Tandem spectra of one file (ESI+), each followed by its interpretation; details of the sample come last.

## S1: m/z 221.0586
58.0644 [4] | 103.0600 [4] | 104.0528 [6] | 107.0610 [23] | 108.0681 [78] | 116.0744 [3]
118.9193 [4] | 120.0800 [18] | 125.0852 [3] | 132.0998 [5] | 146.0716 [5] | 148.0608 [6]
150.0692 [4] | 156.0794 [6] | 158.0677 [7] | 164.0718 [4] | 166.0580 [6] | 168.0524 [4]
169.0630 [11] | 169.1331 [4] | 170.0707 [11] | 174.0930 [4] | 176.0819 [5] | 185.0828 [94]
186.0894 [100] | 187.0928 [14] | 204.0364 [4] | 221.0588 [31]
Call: C10H10ClN4+; most likely C10H9ClN4 as [M+H]+. No structure assigned. Retention 35 s.
Candidates for C10H9ClN4 [M+H]+, with the chance of each: 4-N-(6-chloropyridazin-3-yl)benzene-1,4-diamine, Nc1ccc(Nc2ccc(Cl)nn2)cc1 (0.28); 4-N-(5-chloropyrimidin-2-yl)benzene-1,4-diamine, Nc1ccc(Nc2ncc(Cl)cn2)cc1 (0.04); Nc1ccc(Nc2nccc(Cl)n2)cc1 (in silico) (0.03); none of these (0.65)
Assigned peaks: 221.0588 C10H10ClN4+ (precursor); 186.0894 C10H10N4+•; 185.0828 C10H9N4+; 170.0707 C10H8N3+; 169.0630 C10H7N3+•; 146.0716 C8H8N3+; 120.0800 C8H10N+; 108.0681 C6H8N2+•; 107.0610 C6H7N2+

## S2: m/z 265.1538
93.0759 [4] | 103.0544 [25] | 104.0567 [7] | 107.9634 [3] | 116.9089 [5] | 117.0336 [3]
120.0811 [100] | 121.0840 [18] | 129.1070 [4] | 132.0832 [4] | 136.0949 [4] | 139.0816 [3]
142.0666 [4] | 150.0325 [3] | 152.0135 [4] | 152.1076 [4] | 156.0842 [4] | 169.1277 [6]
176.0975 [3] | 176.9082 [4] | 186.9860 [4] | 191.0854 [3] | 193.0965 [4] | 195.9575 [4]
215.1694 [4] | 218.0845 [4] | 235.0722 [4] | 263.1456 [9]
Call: C14H21N2O3+; most likely C14H20N2O3 as [M+H]+. No structure assigned. Retention 89 s.
Candidates for C14H20N2O3 [M+H]+, with the chance of each: Phenylalanylvaline, CC(C)C(NC(=O)C(N)Cc1ccccc1)C(=O)O (0.20); none of these (0.80)
Assigned peaks: 193.0965 C10H13N2O2+; 120.0811 C8H10N+; 103.0544 C8H7+

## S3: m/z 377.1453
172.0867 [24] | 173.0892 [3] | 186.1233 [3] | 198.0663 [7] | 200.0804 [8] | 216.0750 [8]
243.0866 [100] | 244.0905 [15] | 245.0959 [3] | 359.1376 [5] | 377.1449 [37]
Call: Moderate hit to Riboflavin, Cc1cc2nc3c(=O)[nH]c(=O)nc-3n(CC(O)C(O)C(O)CO)c2cc1C; C17H20N4O6 as [M+H]+. The formula is firmer than the structure. Retention 195 s.
Assigned peaks: 377.1449 C17H21N4O6+ (precursor); 359.1376 C17H19N4O5+; 198.0663 C11H8N3O+; 172.0867 C10H10N3+

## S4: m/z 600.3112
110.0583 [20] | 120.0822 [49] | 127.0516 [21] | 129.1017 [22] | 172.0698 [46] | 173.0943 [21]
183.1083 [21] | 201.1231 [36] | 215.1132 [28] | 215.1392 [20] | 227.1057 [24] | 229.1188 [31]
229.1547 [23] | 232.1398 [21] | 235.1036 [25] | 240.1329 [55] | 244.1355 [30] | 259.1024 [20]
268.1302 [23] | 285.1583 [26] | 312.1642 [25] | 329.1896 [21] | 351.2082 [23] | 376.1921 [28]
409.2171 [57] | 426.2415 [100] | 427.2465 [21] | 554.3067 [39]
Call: Unknown. Retention 239 s.

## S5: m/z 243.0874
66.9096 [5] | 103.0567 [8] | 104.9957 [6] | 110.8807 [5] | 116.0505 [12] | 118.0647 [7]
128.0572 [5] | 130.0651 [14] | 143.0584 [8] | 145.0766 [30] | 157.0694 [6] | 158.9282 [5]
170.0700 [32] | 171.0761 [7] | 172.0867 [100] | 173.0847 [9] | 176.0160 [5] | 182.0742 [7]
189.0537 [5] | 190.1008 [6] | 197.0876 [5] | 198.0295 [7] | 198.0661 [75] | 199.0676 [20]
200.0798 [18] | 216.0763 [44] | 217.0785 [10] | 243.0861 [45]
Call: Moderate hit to lumichrome, Cc1cc2nc3[nH]c(=O)[nH]c(=O)c3nc2cc1C; C12H10N4O2 as [M+H]+. The formula is firmer than the structure. Retention 260 s.
Assigned peaks: 243.0861 C12H11N4O2+ (precursor); 216.0763 C11H10N3O2+; 198.0661 C11H8N3O+; 172.0867 C10H10N3+; 145.0766 C9H9N2+; 130.0651 C9H8N+; 118.0647 C8H8N+

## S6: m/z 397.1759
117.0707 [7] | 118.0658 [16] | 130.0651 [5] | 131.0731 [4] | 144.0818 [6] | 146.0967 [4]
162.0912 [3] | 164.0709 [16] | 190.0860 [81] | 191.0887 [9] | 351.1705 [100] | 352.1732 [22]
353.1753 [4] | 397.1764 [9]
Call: [M+H]+ of C22H24N2O5. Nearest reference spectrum Benazeprilat, O=C(O)CN1C(=O)C(NC(CCc2ccccc2)C(=O)O)CCc2ccccc21; the fit is partial, so an isomer is as likely. Retention 261 s.
Assigned peaks: 397.1764 C22H25N2O5+ (precursor); 351.1705 C21H23N2O3+; 190.0860 C11H12NO2+; 164.0709 C9H10NO2+; 162.0912 C10H12NO+; 146.0967 C10H12N+; 144.0818 C10H10N+; 130.0651 C9H8N+; 118.0658 C8H8N+; 117.0707 C9H9+

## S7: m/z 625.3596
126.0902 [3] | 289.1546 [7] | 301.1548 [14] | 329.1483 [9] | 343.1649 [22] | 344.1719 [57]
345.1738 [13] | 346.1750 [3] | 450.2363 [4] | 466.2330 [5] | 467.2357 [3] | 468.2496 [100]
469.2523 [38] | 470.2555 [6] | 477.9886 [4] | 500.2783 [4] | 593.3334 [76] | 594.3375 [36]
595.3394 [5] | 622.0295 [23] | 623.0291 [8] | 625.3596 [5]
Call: C34H49N4O7+; most likely C34H48N4O7 as [M+H]+. No structure assigned. Retention 321 s.
Assigned peaks: 625.3596 C34H49N4O7+ (precursor); 593.3334 C33H45N4O6+; 468.2496 C26H34N3O5+; 466.2330 C26H32N3O5+; 344.1719 C16H26NO7+; 343.1649 C19H23N2O4+; 329.1483 C18H21N2O4+; 301.1548 C17H21N2O3+; 289.1546 C16H21N2O3+

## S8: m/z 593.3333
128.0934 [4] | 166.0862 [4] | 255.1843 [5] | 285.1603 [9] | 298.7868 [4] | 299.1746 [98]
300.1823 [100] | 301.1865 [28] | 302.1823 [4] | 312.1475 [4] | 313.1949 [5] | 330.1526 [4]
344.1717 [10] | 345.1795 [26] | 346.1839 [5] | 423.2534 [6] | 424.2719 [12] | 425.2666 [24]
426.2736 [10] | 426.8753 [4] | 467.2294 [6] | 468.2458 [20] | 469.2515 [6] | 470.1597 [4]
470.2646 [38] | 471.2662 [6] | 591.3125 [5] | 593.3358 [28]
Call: C33H45N4O6+; most likely C33H44N4O6 as [M+H]+. No structure assigned. Retention 345 s.
Candidates for C33H44N4O6 [M+H]+, with the chance of each: Urobilinogen, CCC1=C(C)C(Cc2[nH]c(Cc3[nH]c(CC4NC(=O)C(C)=C4CC)c(C)c3CCC(=O)O)c(CCC(=O)O)c2C)NC1=O (0.49); CCC=C(C)C(Cc1[nH]c(C=C2N=C(CC3NC(=O)C(C)=C3CC)C(C)=C2CCC(=O)O)c(CCC(=O)O)c1C)NC=O (0.04); none of these (0.47)
Assigned peaks: 593.3358 C33H45N4O6+ (precursor); 470.2646 C26H36N3O5+; 467.2294 C25H31N4O5+; 424.2719 C23H38NO6+; 423.2534 C27H35O4+; 313.1949 C24H25+; 300.1823 C15H26NO5+; 299.1746 C18H23N2O2+; 285.1603 C17H21N2O2+; 255.1843 C17H23N2+

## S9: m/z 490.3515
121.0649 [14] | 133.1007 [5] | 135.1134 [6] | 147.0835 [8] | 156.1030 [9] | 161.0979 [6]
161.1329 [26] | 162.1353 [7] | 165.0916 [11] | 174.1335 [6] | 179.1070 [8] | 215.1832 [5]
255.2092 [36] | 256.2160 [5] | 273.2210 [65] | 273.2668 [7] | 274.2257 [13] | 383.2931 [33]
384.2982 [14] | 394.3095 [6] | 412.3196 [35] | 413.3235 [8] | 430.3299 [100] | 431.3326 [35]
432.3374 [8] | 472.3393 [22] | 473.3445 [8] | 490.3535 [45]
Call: C29H48NO5+; most likely C29H47NO5 as [M+H]+. No structure assigned. Retention 369 s.
Candidates for C29H47NO5 [M+H]+, with the chance of each: CC(=O)OC1CC(CO)CNC12OC1CC3C4CCC5CC(O)CCC5(C)C4CCC3(C)C1C2C (in silico) (0.15); CC(=O)OC1CCC2(C)C(CCC3C2CCC2(C)C3CC3OC4(NCC(CO)CC4O)C(C)C32)C1 (in silico) (0.03); none of these (0.82)
Assigned peaks: 490.3535 C29H48NO5+ (precursor); 430.3299 C27H44NO3+; 412.3196 C27H42NO2+; 394.3095 C27H40NO+; 383.2931 C26H39O2+; 273.2210 C19H29O+; 179.1070 C11H15O2+; 165.0916 C10H13O2+; 161.1329 C12H17+; 156.1030 C8H14NO2+; 133.1007 C10H13+; 121.0649 C8H9O+

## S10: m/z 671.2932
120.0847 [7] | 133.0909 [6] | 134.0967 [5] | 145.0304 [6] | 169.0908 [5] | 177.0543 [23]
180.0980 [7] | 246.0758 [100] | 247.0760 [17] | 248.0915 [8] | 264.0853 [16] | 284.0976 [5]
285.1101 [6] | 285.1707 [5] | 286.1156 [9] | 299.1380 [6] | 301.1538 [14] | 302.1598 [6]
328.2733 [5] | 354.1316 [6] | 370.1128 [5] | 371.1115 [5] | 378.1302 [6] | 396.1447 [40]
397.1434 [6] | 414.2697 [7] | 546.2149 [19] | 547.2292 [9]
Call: No annotation. Retention 445 s.

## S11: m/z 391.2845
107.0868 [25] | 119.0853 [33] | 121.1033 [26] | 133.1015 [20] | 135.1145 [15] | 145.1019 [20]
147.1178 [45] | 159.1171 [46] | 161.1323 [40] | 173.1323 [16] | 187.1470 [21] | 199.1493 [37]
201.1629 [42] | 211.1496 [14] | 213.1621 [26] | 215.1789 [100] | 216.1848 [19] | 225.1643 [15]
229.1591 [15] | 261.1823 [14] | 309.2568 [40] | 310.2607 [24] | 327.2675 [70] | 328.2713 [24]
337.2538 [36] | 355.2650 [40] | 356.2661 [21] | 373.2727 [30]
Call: [M+H]+ of 12-Ketolithocholic acid (C24H38O4); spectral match. CC(CCC(=O)O)C1CCC2C3CCC4CC(O)CCC4(C)C3CC(=O)C12C. Retention 446 s.
Assigned peaks: 373.2727 C24H37O3+; 355.2650 C24H35O2+; 337.2538 C24H33O+; 327.2675 C23H35O+; 309.2568 C23H33+; 229.1591 C16H21O+; 215.1789 C16H23+; 211.1496 C16H19+; 201.1629 C15H21+; 199.1493 C15H19+; 173.1323 C13H17+; 161.1323 C12H17+; 159.1171 C12H15+; 147.1178 C11H15+; 145.1019 C11H13+; 133.1015 C10H13+; 119.0853 C9H11+

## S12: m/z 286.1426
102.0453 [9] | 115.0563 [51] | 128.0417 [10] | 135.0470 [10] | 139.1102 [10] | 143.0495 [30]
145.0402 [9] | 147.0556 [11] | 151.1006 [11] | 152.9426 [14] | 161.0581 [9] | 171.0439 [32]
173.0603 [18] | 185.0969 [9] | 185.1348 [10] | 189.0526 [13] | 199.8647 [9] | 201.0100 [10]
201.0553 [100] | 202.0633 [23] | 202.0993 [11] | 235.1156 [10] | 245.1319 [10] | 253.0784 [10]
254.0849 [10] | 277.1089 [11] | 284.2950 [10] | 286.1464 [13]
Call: Ion formula C17H20NO3+; adduct and structure open. Retention 456 s.
Assigned peaks: 286.1464 C17H20NO3+ (precursor); 202.0993 C13H14O2+•; 202.0633 C12H10O3+•; 201.0553 C12H9O3+; 185.0969 C13H13O+; 173.0603 C11H9O2+; 171.0439 C11H7O2+; 143.0495 C10H7O+

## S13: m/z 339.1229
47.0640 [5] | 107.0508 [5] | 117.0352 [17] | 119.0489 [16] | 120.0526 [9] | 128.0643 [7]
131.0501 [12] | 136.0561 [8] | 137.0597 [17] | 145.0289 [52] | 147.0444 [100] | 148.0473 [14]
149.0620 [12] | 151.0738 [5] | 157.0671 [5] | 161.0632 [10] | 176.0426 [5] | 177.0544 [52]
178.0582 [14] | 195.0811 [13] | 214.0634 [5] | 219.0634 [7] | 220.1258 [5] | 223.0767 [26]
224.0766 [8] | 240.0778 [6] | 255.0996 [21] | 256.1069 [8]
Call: [M+H]+ of C20H18O5: Demethoxycurcumin, COc1cc(C=CC(=O)CC(=O)C=Cc2ccc(O)cc2)ccc1O. Retention 475 s.
Candidates for C20H18O5 [M+H]+, with the chance of each: Demethoxycurcumin, COc1cc(C=CC(=O)CC(=O)C=Cc2ccc(O)cc2)ccc1O (0.91); none of these (0.09)
Assigned peaks: 223.0767 C15H11O2+; 195.0811 C14H11O+; 177.0544 C10H9O3+ feruloyl acylium; 147.0444 C9H7O2+ coumaroyl acylium; 145.0289 C9H5O2+; 137.0597 C8H9O2+; 131.0501 C9H7O+; 119.0489 C8H7O+ (piece *C=Cc1ccc(O)cc1)

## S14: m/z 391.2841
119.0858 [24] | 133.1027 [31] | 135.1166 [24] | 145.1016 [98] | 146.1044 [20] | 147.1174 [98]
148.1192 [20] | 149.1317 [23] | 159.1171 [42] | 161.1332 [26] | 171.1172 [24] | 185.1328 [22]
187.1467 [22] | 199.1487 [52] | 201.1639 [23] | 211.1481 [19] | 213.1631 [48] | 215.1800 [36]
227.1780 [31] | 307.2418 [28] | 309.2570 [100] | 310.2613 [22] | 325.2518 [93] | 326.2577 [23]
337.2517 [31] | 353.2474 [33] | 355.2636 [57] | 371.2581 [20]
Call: [M+H]+ of C24H38O4. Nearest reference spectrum 12-Ketolithocholic acid, CC(CCC(=O)O)C1CCC2C3CCC4CC(O)CCC4(C)C3CC(=O)C12C; the fit is partial, so an isomer is as likely. Retention 480 s.
Assigned peaks: 355.2636 C24H35O2+; 337.2517 C24H33O+; 309.2570 C23H33+; 215.1800 C16H23+; 213.1631 C16H21+; 211.1481 C16H19+; 201.1639 C15H21+; 199.1487 C15H19+; 185.1328 C14H17+; 171.1172 C13H15+; 161.1332 C12H17+; 159.1171 C12H15+; 149.1317 C11H17+; 147.1174 C11H15+; 145.1016 C11H13+; 135.1166 C10H15+; 119.0858 C9H11+

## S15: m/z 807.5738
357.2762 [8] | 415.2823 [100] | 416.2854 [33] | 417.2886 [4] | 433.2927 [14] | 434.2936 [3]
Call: Ion formula C48H80NaO8+; adduct and structure open. Likely class: Steroids and steroid derivatives. Retention 503 s.
Assigned peaks: 357.2762 C22H38NaO2+

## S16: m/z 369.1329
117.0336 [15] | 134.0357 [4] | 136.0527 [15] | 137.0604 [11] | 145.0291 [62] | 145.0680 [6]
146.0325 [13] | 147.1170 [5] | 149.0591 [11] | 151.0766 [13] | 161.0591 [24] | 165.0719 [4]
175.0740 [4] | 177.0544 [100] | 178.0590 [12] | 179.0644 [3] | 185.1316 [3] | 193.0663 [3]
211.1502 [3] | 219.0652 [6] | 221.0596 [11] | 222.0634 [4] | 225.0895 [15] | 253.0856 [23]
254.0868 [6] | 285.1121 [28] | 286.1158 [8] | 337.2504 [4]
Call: Tentative: curcumin (C21H20O6, [M+H]+), COc1cc(C=CC(=O)CC(=O)C=Cc2ccc(O)c(OC)c2)ccc1O, or a close isomer. Ambiguous: COc1cc(C=CC(=O)C=C(O)C=Cc2ccc(O)c(OC)c2)ccc1O fits too. Retention 507 s.
Assigned peaks: 285.1121 C17H17O4+; 253.0856 C16H13O3+; 221.0596 C15H9O2+; 219.0652 C12H11O4+; 193.0663 C14H9O+; 177.0544 C10H9O3+; 161.0591 C10H9O2+; 151.0766 C9H11O2+; 149.0591 C9H9O2+; 145.0291 C9H5O2+; 137.0604 C8H9O2+; 136.0527 C8H8O2+•; 117.0336 C8H5O+

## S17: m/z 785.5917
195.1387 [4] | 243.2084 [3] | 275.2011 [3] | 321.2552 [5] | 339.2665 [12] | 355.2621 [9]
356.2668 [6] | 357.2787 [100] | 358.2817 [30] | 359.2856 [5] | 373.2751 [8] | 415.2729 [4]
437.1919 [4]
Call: Ion formula C48H81O8+; adduct and structure open. Retention 507 s.
Candidates for C24H40O4 [2M+H]+, with the chance of each: Deoxycholic acid, CC(CCC(=O)O)C1CCC2C3CCC4CC(O)CCC4(C)C3CC(O)C12C (0.30); ChenoDeoxyCholic acid, CC(CCC(=O)O)C1CCC2C3C(O)CC4CC(O)CCC4(C)C3CCC12C (0.13); Hyodeoxycholic acid, CC(CCC(=O)O)C1CCC2C3CC(O)C4CC(O)CCC4(C)C3CCC12C (0.05); CC(CCC(=O)O)C1CCC2C3CCC4CC(O)CCC4(C)C3C(O)CC12C (0.04); 1beta,3alpha-Dihydroxy-5beta-cholan-24-oic Acid, CC(CCC(=O)O)C1CCC2C3CCC4CC(O)CC(O)C4(C)C3CCC12C (0.03); none of these (0.45)
Assigned peaks: 373.2751 C24H37O3+; 357.2787 C24H37O2+; 355.2621 C24H35O2+; 339.2665 C24H35O+; 195.1387 C12H19O2+

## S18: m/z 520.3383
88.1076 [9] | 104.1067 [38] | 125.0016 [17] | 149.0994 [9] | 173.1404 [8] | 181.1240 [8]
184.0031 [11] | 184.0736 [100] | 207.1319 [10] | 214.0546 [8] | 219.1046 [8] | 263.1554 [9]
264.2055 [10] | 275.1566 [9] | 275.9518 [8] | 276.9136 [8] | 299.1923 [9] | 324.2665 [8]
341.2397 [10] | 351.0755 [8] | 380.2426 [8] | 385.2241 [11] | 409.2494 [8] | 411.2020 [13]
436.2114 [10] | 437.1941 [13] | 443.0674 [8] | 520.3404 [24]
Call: [M+H]+ of LPC 18:2, C26H50NO7P (rule-based lipid annotation). Retention 533 s.
Assigned peaks: 520.3404 C26H51NO7P+ (precursor); 409.2494 C23H38O4P+; 324.2665 C16H39NO3P+; 184.0736 C5H15NO4P+; 104.1067 C5H14NO+

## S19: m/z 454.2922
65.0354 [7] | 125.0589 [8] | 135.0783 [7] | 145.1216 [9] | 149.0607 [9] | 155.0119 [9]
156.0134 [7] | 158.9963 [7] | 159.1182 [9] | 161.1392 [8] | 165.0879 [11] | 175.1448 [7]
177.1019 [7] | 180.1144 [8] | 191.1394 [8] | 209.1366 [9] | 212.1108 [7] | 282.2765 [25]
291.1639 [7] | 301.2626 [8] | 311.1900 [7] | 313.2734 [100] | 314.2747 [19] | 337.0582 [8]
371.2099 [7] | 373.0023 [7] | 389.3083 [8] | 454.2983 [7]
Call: lysophosphatidylethanolamine; LPE 16:0; C21H44NO7P; [M+H]+. Retention 547 s.
Assigned peaks: 454.2983 C21H45NO7P+ (precursor); 313.2734 C19H37O3+; 149.0607 C9H9O2+; 145.1216 C8H17O2+; 125.0589 C7H9O2+

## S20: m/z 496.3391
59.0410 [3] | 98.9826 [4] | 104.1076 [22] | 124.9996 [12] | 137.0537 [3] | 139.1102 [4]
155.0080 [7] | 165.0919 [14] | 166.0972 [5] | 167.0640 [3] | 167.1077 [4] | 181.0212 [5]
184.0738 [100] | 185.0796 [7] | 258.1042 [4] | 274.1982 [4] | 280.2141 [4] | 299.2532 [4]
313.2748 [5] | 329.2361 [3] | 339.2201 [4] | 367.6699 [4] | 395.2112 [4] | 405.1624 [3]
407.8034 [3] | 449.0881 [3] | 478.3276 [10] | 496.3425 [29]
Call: Level 3: LPC 16:0 | C24H50NO7P | [M+H]+. Retention 549 s.
Assigned peaks: 496.3425 C24H51NO7P+ (precursor); 478.3276 C24H49NO6P+; 313.2748 C19H37O3+; 184.0738 C5H15NO4P+; 167.1077 C10H15O2+; 165.0919 C10H13O2+; 124.9996 C2H6O4P+; 104.1076 C5H14NO+

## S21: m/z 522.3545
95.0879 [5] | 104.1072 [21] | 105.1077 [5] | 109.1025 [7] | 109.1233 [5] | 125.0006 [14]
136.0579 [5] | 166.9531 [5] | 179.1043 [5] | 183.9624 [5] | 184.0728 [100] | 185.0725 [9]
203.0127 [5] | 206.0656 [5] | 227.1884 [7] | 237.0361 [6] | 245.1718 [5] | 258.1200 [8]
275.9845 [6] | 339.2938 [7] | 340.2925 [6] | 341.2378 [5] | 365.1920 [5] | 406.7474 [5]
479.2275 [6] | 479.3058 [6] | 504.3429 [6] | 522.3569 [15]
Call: LPC 18:1, C26H52NO7P, [M+H]+; lysophosphatidylcholine by its class-specific fragments. Retention 565 s.
Assigned peaks: 522.3569 C26H53NO7P+ (precursor); 504.3429 C26H51NO6P+; 184.0728 C5H15NO4P+; 125.0006 C2H6O4P+; 104.1072 C5H14NO+

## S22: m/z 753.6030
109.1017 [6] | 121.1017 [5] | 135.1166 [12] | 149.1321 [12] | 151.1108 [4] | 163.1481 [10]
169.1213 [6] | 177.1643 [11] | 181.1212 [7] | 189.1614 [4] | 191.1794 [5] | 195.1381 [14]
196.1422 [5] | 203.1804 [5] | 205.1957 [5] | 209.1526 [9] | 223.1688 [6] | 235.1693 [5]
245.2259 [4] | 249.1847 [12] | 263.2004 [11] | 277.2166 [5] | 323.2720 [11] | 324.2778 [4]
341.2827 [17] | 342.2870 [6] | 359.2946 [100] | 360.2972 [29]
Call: Ion formula C48H81O6+; adduct and structure open. Retention 599 s.
Assigned peaks: 359.2946 C24H39O2+; 341.2827 C24H37O+; 323.2720 C24H35+; 277.2166 C18H29O2+; 263.2004 C17H27O2+; 249.1847 C16H25O2+; 245.2259 C18H29+; 235.1693 C15H23O2+; 223.1688 C14H23O2+; 209.1526 C13H21O2+; 205.1957 C15H25+; 203.1804 C15H23+; 195.1381 C12H19O2+; 191.1794 C14H23+; 177.1643 C13H21+; 163.1481 C12H19+; 149.1321 C11H17+; 135.1166 C10H15+; 121.1017 C9H13+; 109.1017 C8H13+

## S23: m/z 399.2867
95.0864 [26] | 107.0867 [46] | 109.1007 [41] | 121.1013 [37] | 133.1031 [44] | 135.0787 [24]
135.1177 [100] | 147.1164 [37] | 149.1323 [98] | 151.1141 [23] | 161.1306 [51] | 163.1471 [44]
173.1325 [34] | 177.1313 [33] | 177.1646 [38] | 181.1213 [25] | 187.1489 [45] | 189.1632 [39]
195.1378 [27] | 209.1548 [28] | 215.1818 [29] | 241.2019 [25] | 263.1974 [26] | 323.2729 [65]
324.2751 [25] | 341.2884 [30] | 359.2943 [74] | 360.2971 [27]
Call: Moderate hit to Lithocholic acid, C(CC(=O)O)C(C)C1CCC2C3CCC4CC(O)CCC4(C)C3CCC12C; C24H40O3 as [M+Na]+. The formula is firmer than the structure. Retention 602 s.
Assigned peaks: 263.1974 C15H28NaO2+; 209.1548 C13H21O2+; 195.1378 C12H19O2+; 189.1632 C14H21+; 187.1489 C14H19+; 181.1213 C9H18NaO2+; 177.1646 C13H21+; 173.1325 C13H17+; 149.1323 C11H17+; 147.1164 C11H15+; 135.1177 C10H15+; 121.1013 C9H13+; 109.1007 C8H13+; 107.0867 C8H11+; 95.0864 C7H11+

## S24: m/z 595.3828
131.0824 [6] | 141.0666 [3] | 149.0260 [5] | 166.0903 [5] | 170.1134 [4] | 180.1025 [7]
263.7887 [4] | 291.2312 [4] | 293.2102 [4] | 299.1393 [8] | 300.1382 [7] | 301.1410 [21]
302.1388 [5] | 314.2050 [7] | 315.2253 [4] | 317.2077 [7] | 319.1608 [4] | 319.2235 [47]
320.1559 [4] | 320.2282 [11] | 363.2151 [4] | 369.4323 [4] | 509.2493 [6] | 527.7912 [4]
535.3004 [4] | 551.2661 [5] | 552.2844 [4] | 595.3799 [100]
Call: No confident match or formula. Retention 607 s.

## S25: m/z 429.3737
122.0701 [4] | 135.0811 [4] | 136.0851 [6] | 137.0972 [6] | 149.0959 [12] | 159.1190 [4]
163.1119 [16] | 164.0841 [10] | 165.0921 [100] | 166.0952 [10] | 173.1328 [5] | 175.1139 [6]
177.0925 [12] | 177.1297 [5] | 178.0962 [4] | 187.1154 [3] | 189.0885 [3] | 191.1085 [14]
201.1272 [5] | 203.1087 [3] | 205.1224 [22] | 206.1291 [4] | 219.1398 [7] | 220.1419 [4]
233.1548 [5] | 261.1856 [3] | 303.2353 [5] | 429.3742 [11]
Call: Ion formula C29H49O2+; adduct and structure open. Retention 893 s.
Candidates for C29H48O2 [M+H]+, with the chance of each: Cc1c(C)c2c(c(C)c1O)CCC(C)(C=CCC(C)CCCC(C)CCCC(C)C)O2 (0.26); none of these (0.74)
Assigned peaks: 429.3742 C29H49O2+ (precursor); 233.1548 C15H21O2+; 205.1224 C13H17O2+; 201.1272 C14H17O+; 173.1328 C13H17+; 165.0921 C10H13O2+; 164.0841 C10H12O2+•; 163.1119 C11H15O+; 149.0959 C10H13O+; 137.0972 C9H13O+; 135.0811 C9H11O+

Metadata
Species: Homo sapiens
MS platform: maXis
Study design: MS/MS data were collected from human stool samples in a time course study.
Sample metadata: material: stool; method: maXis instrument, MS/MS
Data set: Human Stool Study from Human Stool
MassIVE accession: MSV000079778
